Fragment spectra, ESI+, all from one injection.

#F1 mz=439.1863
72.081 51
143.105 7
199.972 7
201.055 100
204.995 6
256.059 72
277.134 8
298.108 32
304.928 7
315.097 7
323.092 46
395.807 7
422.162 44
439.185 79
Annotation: Best ion formula, uncertain: C24H27N2O6+. RT = 3.0 min.
Assigned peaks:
- 439.185 = C24H27N2O6+ (precursor)
- 422.162 = C24H24NO6+
- 323.092 = C19H15O5+
- 315.097 = C16H15N2O5+
- 298.108 = C17H16NO4+
- 277.134 = C18H17N2O+
- 256.059 = C14H10NO4+
- 201.055 = C12H9O3+
- 72.081 = C4H10N+

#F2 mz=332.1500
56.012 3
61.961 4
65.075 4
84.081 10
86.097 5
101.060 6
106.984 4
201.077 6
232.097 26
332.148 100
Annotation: The ion is C18H22NO5+. RT = 0.6 min.
Assigned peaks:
- 332.148 = C18H22NO5+ (precursor)
- 232.097 = C13H14NO3+
- 101.060 = C5H9O2+
- 86.097 = C5H12N+
- 84.081 = C5H10N+

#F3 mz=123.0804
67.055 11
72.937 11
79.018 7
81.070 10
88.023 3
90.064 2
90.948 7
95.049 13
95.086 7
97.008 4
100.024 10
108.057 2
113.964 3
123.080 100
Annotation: C8H11O+; most likely C8H10O as [M+H]+. No structure assigned. RT = 3.7 min.
Assigned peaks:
- 123.080 = C8H11O+ (precursor)
- 108.057 = C7H8O+•
- 95.086 = C7H11+
- 95.049 = C6H7O+
- 81.070 = C6H9+
- 79.018 = C5H3O+
- 67.055 = C5H7+

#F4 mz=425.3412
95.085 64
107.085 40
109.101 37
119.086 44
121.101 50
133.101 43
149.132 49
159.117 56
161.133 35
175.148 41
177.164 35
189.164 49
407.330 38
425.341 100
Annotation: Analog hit: 24-oxocholesterol (LMST01010133) | CC(C)C(=O)CCC(C)C1CCC2C3CC=C4CC(O)CCC4(C)C3CCC12C | [M+H-H2O]+ | delta +42.0106 | +C2H2O. 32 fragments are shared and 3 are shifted. Ion formula C29H45O2+. Treat the relationship as a lead only. RT = 5.7 min.
Assigned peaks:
- 425.341 = C29H45O2+ (precursor)
- 407.330 = C29H43O+
- 189.164 = C14H21+
- 177.164 = C13H21+
- 175.148 = C13H19+
- 161.133 = C12H17+
- 159.117 = C12H15+
- 149.132 = C11H17+
- 133.101 = C10H13+
- 121.101 = C9H13+
- 119.086 = C9H11+
- 109.101 = C8H13+
- 107.085 = C8H11+
- 95.085 = C7H11+

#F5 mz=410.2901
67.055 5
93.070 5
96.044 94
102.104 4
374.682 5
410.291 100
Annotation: The ion is C23H40NO5+. RT = 4.4 min.
Assigned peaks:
- 410.291 = C23H40NO5+ (precursor)
- 96.044 = C5H6NO+
- 93.070 = C7H9+
- 67.055 = C5H7+

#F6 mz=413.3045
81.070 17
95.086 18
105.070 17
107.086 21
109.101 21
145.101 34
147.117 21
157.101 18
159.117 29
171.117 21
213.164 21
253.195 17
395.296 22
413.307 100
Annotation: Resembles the [M+H-2H2O]+ spectrum of a known compound (CC(CCC(O)C(C)C(=O)O)C1CCC2C3C(O)CC4CC(O)CCC4(C)C3CCC12C, m/z 415.3207); the precursor differs by -H2. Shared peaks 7, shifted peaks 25. Ion formula C27H41O3+. The formula is firmer than the structure. RT = 5.2 min.
Assigned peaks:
- 413.307 = C27H41O3+ (precursor)
- 395.296 = C27H39O2+
- 253.195 = C19H25+
- 213.164 = C16H21+
- 171.117 = C13H15+
- 159.117 = C12H15+
- 157.101 = C12H13+
- 147.117 = C11H15+
- 145.101 = C11H13+
- 109.101 = C8H13+
- 107.086 = C8H11+
- 105.070 = C8H9+
- 95.086 = C7H11+

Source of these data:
Sample origin: Rattus
MS platform: Q Exactive
Study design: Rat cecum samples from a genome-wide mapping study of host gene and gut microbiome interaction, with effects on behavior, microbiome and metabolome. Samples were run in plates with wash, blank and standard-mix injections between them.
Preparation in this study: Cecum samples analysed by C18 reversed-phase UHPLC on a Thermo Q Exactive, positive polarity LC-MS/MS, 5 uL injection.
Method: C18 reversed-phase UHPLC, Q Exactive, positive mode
Material: cecum
Project: SEED - Rat Cecum
MassIVE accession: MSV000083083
